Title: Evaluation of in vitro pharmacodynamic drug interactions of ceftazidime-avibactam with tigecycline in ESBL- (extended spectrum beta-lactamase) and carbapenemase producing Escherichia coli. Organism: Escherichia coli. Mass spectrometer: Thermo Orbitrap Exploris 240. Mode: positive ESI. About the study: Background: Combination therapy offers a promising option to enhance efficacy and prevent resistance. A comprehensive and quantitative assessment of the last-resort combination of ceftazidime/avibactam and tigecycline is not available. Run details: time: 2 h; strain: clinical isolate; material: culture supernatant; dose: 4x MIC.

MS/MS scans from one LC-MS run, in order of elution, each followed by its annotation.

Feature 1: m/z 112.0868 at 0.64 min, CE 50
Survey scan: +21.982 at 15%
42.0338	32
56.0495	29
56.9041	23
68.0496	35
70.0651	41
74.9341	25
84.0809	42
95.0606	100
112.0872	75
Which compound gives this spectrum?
Ion C5H10N3+, likely [M+H]+ of C5H9N3; structure open.
Possible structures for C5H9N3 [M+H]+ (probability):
  Histamine, NCCc1c[nH]cn1 (0.10)
  2,5-dihydropyrrole-1-carboximidamide, N=C(N)N1CC=CC1 (0.04)
  other (0.86)
Peaks:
  m/z 112.0872 precursor
  m/z 95.0606 C5H7N2+
  m/z 70.0651 C4H8N+
  m/z 68.0496 C4H6N+
  m/z 56.0495 C3H6N+
  m/z 42.0338 C2H4N+

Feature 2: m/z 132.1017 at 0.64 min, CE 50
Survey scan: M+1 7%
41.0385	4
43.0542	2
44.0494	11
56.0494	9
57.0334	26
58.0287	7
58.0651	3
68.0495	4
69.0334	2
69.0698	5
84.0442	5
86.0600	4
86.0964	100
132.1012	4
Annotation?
The ion is C6H14NO2+. Likely class: Carboxylic acids and derivatives.
Peaks:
  m/z 132.1012 precursor
  m/z 86.0964 C5H12N+
  m/z 86.0600 C4H8NO+
  m/z 84.0442 C4H6NO+
  m/z 69.0698 C5H9+
  m/z 68.0495 C4H6N+
  m/z 58.0287 C2H4NO+
  m/z 57.0334 C3H5O+
  m/z 56.0494 C3H6N+
  m/z 44.0494 C2H6N+

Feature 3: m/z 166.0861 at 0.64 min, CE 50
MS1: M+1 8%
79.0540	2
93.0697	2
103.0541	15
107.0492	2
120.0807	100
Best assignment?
[M+H]+ of Phenylalanine (C9H11NO2); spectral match. c1cccc(CC(N)C(=O)O)c1. (Carboxylic acids and derivatives).
Peaks:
  m/z 120.0807 C8H10N+
  m/z 107.0492 C7H7O+
  m/z 103.0541 C8H7+
  m/z 93.0697 C7H9+
  m/z 79.0540 C6H7+
